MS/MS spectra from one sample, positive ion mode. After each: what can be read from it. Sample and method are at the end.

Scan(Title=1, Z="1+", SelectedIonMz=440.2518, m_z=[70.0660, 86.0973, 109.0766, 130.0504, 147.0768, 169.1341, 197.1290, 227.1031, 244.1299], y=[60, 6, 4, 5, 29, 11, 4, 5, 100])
C20H34N5O6+; most likely C20H33N5O6 as [M+H]+. No structure assigned. Estimated probability 1.00. Observed at 11.1 min.
Annotated peaks: 244.1299 C10H18N3O4+; 227.1031 C10H15N2O4+; 197.1290 C10H17N2O2+; 169.1341 C9H17N2O+; 147.0768 C5H11N2O3+; 130.0504 C5H8NO3+; 109.0766 C6H9N2+; 86.0973 C5H12N+; 70.0660 C4H8N+
Structure candidates for C20H33N5O6 [M+H]+, most likely first: CC(C)C(NC(=O)C1CCCN1)C(=O)N1CCCC1C(=O)NC(CCC(N)=O)C(=O)O (in silico) (0.22); none of these (0.78)

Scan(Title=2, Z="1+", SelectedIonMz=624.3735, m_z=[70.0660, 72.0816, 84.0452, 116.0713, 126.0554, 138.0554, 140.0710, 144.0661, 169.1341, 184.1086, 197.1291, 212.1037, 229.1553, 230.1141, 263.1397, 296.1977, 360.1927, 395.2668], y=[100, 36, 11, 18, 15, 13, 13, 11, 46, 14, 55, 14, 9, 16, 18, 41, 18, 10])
C29H50N7O8+; most likely C29H49N7O8 as [M+H]+. No structure assigned. Class: Carboxylic acids and derivatives. Estimated probability 0.95. Observed at 11.1 min.
Annotated peaks: 395.2668 C20H35N4O4+; 360.1927 C19H26N3O4+; 296.1977 C15H26N3O3+; 263.1397 C14H19N2O3+; 230.1141 C9H16N3O4+; 229.1553 C11H21N2O3+; 212.1037 C9H14N3O3+; 197.1291 C10H17N2O2+; 184.1086 C8H14N3O2+; 169.1341 C9H17N2O+; 144.0661 C6H10NO3+; 140.0710 C7H10NO2+; 138.0554 C7H8NO2+; 126.0554 C6H8NO2+; 116.0713 C5H10NO2+; 84.0452 C4H6NO+; 72.0816 C4H10N+; 70.0660 C4H8N+
Structure candidates for C29H49N7O8 [M+H]+, most likely first: CC(C)C1NC(=O)C(C(C)C)NC(=O)C(C(C)C)NC(=O)C2CCCN2C(=O)C(C(C)O)NC(=O)C(CCC(N)=O)NC1=O (in silico) (0.13); none of these (0.87)

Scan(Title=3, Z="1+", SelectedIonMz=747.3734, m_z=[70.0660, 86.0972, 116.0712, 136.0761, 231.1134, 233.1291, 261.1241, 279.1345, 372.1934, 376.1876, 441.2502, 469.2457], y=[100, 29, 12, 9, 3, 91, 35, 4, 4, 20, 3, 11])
C39H51N6O9+; most likely C39H50N6O9 as [M+H]+. No structure assigned. Class: Polypeptides. Estimated probability 0.98. Observed at 11.2 min.
Annotated peaks: 376.1876 C19H26N3O5+; 279.1345 C14H19N2O4+; 261.1241 C14H17N2O3+; 233.1291 C13H17N2O2+; 136.0761 C8H10NO+; 116.0712 C5H10NO2+; 86.0972 C5H12N+; 70.0660 C4H8N+
Structure candidates for C39H50N6O9 [M+H]+, most likely first: CC(C)CC(NC(=O)C(Cc1ccccc1)NC(=O)C1CCC(=O)N1)C(=O)N1CCCC1C(=O)NC(Cc1ccc(O)cc1)C(=O)N1CCCC1C(=O)O (in silico) (0.10); none of these (0.90)

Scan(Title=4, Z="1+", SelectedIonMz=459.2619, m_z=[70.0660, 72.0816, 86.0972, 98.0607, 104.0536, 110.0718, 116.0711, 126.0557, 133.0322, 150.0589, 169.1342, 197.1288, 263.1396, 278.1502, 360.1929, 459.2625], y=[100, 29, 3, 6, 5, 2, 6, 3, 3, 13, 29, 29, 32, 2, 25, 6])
C24H35N4O5+; most likely C24H34N4O5 as [M+H]+. No structure assigned. Estimated probability 0.97. Observed at 11.2 min.
Annotated peaks: 459.2625 C24H35N4O5+ (precursor); 360.1929 C19H26N3O4+ loss of C5H9NO; 263.1396 C14H19N2O3+; 197.1288 C10H17N2O2+; 169.1342 C9H17N2O+; 116.0711 C5H10NO2+; 98.0607 C5H8NO+; 72.0816 C4H10N+; 70.0660 C4H8N+
Structure candidates for C24H34N4O5 [M+H]+, most likely first: CC(C)C(N)C(=O)N1CCCC1C(=O)N1CCCC1C(=O)NC(Cc1ccccc1)C(=O)O (in silico) (0.22); none of these (0.78)

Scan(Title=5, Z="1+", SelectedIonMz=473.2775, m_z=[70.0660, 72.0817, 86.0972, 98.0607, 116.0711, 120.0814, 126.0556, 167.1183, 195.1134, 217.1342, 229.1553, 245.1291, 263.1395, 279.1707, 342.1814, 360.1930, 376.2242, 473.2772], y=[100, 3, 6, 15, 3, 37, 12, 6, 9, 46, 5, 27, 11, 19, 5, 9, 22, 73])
C25H37N4O5+; most likely C25H36N4O5 as [M+H]+. No structure assigned. Estimated probability 1.00. Observed at 11.4 min.
Annotated peaks: 473.2772 C25H37N4O5+ (precursor); 376.2242 C20H30N3O4+ loss of C5H7NO; 360.1930 C19H26N3O4+; 279.1707 C15H23N2O3+; 263.1395 C14H19N2O3+; 245.1291 C14H17N2O2+; 229.1553 C11H21N2O3+; 217.1342 C13H17N2O+; 195.1134 C10H15N2O2+; 167.1183 C9H15N2O+; 126.0556 C6H8NO2+; 120.0814 C8H10N+; 98.0607 C5H8NO+; 86.0972 C5H12N+; 70.0660 C4H8N+
Structure candidates for C25H36N4O5 [M+H]+, most likely first: CC(C)CC(NC(=O)C(Cc1ccccc1)NC(=O)C1CCCN1C(=O)C1CCCN1)C(=O)O (in silico) (0.16); CCC(C)C(NC(=O)C(Cc1ccccc1)NC(=O)C1CCCN1C(=O)C1CCCN1)C(=O)O (in silico) (0.07); none of these (0.77)

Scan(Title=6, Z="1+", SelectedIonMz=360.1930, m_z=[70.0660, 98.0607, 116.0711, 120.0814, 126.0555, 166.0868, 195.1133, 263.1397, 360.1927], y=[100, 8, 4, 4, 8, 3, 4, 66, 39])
The ion is C19H26N3O4+. Class: Polypeptides. Possibly formed in the source. Estimated probability 1.00. Observed at 11.4 min.
Annotated peaks: 360.1927 C19H26N3O4+ (precursor); 263.1397 C14H19N2O3+ loss of C5H7NO; 195.1133 C10H15N2O2+; 126.0555 C6H8NO2+; 120.0814 C8H10N+; 98.0607 C5H8NO+; 70.0660 C4H8N+

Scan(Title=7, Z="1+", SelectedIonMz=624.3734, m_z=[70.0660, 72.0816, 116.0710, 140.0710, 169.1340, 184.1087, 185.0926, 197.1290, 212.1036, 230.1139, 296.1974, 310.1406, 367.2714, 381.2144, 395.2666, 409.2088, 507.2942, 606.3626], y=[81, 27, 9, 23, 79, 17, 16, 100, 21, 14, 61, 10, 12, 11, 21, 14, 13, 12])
C29H50N7O8+; most likely C29H49N7O8 as [M+H]+. No structure assigned. Estimated probability 0.97. Observed at 11.5 min.
Annotated peaks: 606.3626 C29H48N7O7+ loss of H2O; 507.2942 C24H39N6O6+; 409.2088 C19H29N4O6+; 395.2666 C20H35N4O4+; 381.2144 C18H29N4O5+; 310.1406 C14H20N3O5+; 296.1974 C15H26N3O3+; 230.1139 C9H16N3O4+; 212.1036 C9H14N3O3+; 197.1290 C10H17N2O2+; 185.0926 C8H13N2O3+; 184.1087 C8H14N3O2+; 169.1340 C9H17N2O+; 140.0710 C7H10NO2+; 116.0710 C5H10NO2+; 72.0816 C4H10N+; 70.0660 C4H8N+
Structure candidates for C29H49N7O8 [M+H]+, most likely first: CC(C)C1NC(=O)C(C(C)C)NC(=O)C(C(C)C)NC(=O)C2CCCN2C(=O)C(C(C)O)NC(=O)C(CCC(N)=O)NC1=O (in silico) (0.13); none of these (0.87)

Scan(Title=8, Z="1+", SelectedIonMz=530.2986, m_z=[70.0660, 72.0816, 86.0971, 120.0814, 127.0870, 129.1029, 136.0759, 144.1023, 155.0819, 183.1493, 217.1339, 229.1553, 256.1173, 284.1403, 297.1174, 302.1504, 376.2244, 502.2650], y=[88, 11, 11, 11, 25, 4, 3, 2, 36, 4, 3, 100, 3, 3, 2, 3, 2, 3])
C27H40N5O6+; most likely C27H39N5O6 as [M+H]+. No structure assigned. Class: Polypeptides. Estimated probability 0.96. Observed at 11.5 min.
Annotated peaks: 229.1553 C11H21N2O3+; 155.0819 C7H11N2O2+; 127.0870 C6H11N2O+; 120.0814 C8H10N+; 86.0971 C5H12N+; 72.0816 C4H10N+; 70.0660 C4H8N+
Structure candidates for C27H39N5O6 [M+H]+, most likely first: CCC(C)C(NC(=O)C1CCCN1C(=O)C(Cc1ccccc1)NC(=O)C1CCCN1C(=O)CN)C(=O)O (0.49); CC(C)CC(NC(=O)C1CCCN1C(=O)C(Cc1ccccc1)NC(=O)C1CCCN1C(=O)CN)C(=O)O (0.21); none of these (0.30)

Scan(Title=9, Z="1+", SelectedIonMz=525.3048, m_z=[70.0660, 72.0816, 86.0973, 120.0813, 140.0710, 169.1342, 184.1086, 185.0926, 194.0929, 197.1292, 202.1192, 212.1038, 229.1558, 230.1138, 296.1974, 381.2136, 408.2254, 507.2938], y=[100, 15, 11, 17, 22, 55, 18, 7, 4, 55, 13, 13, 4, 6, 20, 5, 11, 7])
C24H41N6O7+; most likely C24H40N6O7 as [M+H]+. No structure assigned. Estimated probability 0.96. Observed at 11.6 min.
Annotated peaks: 507.2938 C24H39N6O6+ loss of H2O; 408.2254 C19H30N5O5+; 381.2136 C18H29N4O5+; 296.1974 C15H26N3O3+; 230.1138 C9H16N3O4+; 229.1558 C11H21N2O3+; 212.1038 C9H14N3O3+; 202.1192 C8H16N3O3+; 197.1292 C10H17N2O2+; 194.0929 C9H12N3O2+; 185.0926 C8H13N2O3+; 184.1086 C8H14N3O2+; 169.1342 C9H17N2O+; 140.0710 C7H10NO2+; 120.0813 C8H10N+; 86.0973 C5H12N+; 72.0816 C4H10N+; 70.0660 C4H8N+

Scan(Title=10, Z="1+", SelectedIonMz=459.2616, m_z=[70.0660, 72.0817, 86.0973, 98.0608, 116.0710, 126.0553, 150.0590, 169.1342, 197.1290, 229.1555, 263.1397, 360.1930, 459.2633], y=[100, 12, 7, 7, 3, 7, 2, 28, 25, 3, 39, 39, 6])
C24H35N4O5+; most likely C24H34N4O5 as [M+H]+. No structure assigned. Class: Polypeptides. Estimated probability 0.97. Observed at 11.6 min.
Annotated peaks: 459.2633 C24H35N4O5+ (precursor); 360.1930 C19H26N3O4+ loss of C5H9NO; 263.1397 C14H19N2O3+; 197.1290 C10H17N2O2+; 169.1342 C9H17N2O+; 126.0553 C6H8NO2+; 98.0608 C5H8NO+; 86.0973 C5H12N+; 72.0817 C4H10N+; 70.0660 C4H8N+
Structure candidates for C24H34N4O5 [M+H]+, most likely first: CC(C)C(N)C(=O)N1CCCC1C(=O)N1CCCC1C(=O)NC(Cc1ccccc1)C(=O)O (in silico) (0.22); none of these (0.78)

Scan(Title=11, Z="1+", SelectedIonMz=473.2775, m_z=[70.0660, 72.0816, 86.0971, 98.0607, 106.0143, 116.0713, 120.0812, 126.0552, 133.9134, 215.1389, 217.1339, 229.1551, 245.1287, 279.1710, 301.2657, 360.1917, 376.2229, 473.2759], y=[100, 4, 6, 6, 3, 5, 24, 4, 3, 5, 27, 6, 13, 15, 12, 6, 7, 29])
C25H37N4O5+; most likely C25H36N4O5 as [M+H]+. No structure assigned. Class: Polypeptides. Estimated probability 0.98. Observed at 11.7 min.
Annotated peaks: 473.2759 C25H37N4O5+ (precursor); 301.2657 C20H33N2+; 279.1710 C15H23N2O3+; 245.1287 C14H17N2O2+; 229.1551 C11H21N2O3+; 217.1339 C13H17N2O+; 215.1389 C10H19N2O3+; 120.0812 C8H10N+; 116.0713 C5H10NO2+; 98.0607 C5H8NO+; 86.0971 C5H12N+; 72.0816 C4H10N+; 70.0660 C4H8N+
Structure candidates for C25H36N4O5 [M+H]+, most likely first: CC(C)CC(NC(=O)C(Cc1ccccc1)NC(=O)C1CCCN1C(=O)C1CCCN1)C(=O)O (in silico) (0.16); CCC(C)C(NC(=O)C(Cc1ccccc1)NC(=O)C1CCCN1C(=O)C1CCCN1)C(=O)O (in silico) (0.07); none of these (0.77)

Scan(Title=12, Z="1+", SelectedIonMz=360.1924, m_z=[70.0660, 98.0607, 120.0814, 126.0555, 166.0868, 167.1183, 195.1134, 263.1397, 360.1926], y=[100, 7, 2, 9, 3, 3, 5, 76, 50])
The ion is C19H26N3O4+. Class: Polypeptides. Possibly formed in the source. Estimated probability 1.00. Observed at 11.8 min.
Annotated peaks: 360.1926 C19H26N3O4+ (precursor); 263.1397 C14H19N2O3+ loss of C5H7NO; 195.1134 C10H15N2O2+; 126.0555 C6H8NO2+; 98.0607 C5H8NO+; 70.0660 C4H8N+

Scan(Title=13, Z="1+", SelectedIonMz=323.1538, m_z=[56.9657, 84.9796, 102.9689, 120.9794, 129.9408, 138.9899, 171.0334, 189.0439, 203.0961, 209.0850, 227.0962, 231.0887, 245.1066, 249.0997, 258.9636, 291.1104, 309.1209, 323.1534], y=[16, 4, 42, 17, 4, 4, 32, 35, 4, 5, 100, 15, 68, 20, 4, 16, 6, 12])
Unassigned. Observed at 12.9 min.

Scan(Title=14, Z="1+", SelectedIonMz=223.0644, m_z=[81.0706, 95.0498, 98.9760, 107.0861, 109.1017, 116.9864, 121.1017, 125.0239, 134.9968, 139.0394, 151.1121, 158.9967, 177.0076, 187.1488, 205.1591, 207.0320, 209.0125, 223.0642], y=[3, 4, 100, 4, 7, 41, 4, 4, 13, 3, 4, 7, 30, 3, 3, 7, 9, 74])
Unassigned. Observed at 13.2 min.

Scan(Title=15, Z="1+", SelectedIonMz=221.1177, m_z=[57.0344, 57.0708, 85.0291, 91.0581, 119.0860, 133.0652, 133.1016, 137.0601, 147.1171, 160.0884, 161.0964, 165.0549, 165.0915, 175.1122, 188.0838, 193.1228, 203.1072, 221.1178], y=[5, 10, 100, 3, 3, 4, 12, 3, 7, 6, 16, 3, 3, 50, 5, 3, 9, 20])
The ion is C13H17O3+. Estimated probability 1.00. Observed at 13.8 min.
Annotated peaks: 221.1178 C13H17O3+ (precursor); 203.1072 C13H15O2+ loss of H2O; 175.1122 C12H15O+ loss of CH2O2; 161.0964 C11H13O+ loss of C2H4O2; 147.1171 C11H15+ loss of C2H2O3; 133.1016 C10H13+ loss of C3H4O3; 85.0291 C4H5O2+; 57.0708 C4H9+; 57.0344 C3H5O+

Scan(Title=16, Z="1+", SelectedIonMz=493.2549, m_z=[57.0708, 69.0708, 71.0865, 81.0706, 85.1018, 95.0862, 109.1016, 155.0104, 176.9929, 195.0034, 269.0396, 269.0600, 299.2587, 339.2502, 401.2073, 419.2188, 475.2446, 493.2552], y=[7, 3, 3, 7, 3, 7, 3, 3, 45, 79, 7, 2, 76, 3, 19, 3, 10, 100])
Lipid LPG 15:0 (C21H43O9P, [M+Na]+); chains and positions are not fixed. Estimated probability 0.93. Observed at 13.9 min.
Annotated peaks: 493.2552 C21H43NaO9P+ (precursor); 475.2446 C21H41NaO8P+ loss of H2O; 419.2188 C18H37NaO7P+ loss of C3H6O2; 401.2073 C18H35NaO6P+ loss of C3H8O3; 299.2587 C18H35O3+; 195.0034 C3H9NaO6P+; 176.9929 C3H7NaO5P+; 95.0862 C7H11+; 85.1018 C6H13+; 81.0706 C6H9+; 71.0865 C5H11+; 69.0708 C5H9+; 57.0708 C4H9+

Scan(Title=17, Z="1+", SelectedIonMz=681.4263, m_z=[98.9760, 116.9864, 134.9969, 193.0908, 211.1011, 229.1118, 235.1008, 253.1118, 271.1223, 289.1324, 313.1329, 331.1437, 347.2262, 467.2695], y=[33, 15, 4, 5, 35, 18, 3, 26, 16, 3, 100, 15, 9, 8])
Unknown. Observed at 13.9 min.

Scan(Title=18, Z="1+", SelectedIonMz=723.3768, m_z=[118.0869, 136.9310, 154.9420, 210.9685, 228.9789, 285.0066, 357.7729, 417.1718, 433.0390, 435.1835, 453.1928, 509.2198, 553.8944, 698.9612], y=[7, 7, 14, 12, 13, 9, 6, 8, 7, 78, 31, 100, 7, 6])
Unassigned. Observed at 14.0 min.

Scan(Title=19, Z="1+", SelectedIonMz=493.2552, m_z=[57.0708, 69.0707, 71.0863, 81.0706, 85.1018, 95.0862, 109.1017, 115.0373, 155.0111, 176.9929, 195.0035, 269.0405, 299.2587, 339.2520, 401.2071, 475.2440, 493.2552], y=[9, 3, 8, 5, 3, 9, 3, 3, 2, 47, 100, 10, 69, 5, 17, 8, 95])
Lipid LPG 15:0 (C21H43O9P, [M+Na]+); chains and positions are not fixed. Estimated probability 0.93. Observed at 14.2 min.
Annotated peaks: 493.2552 C21H43NaO9P+ (precursor); 475.2440 C21H41NaO8P+ loss of H2O; 401.2071 C18H35NaO6P+ loss of C3H8O3; 339.2520 C18H36NaO4+; 299.2587 C18H35O3+; 269.0405 C6H15NaO8P+; 195.0035 C3H9NaO6P+; 176.9929 C3H7NaO5P+; 95.0862 C7H11+; 81.0706 C6H9+; 71.0863 C5H11+; 57.0708 C4H9+

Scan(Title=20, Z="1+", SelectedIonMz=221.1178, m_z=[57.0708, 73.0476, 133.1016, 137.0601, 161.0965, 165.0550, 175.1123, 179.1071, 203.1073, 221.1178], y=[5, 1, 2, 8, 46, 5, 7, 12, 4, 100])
The ion is C13H17O3+. Estimated probability 1.00. Observed at 14.3 min.
Annotated peaks: 221.1178 C13H17O3+ (precursor); 203.1073 C13H15O2+ loss of H2O; 179.1071 C11H15O2+ loss of C2H2O; 175.1123 C12H15O+ loss of CH2O2; 165.0550 C9H9O3+ loss of C4H8; 161.0965 C11H13O+ loss of C2H4O2; 137.0601 C8H9O2+ loss of C5H8O; 57.0708 C4H9+

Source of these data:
Sample origin: Pseudomonas vranovensis
Acquired on: Q Exactive
Preparation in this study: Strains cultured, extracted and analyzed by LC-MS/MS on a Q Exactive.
Strain: T-26
Data set: Tiny Earth JGI strains Batch 1
Tags: Tiny Earth, JGI, Antibiotic Discovery
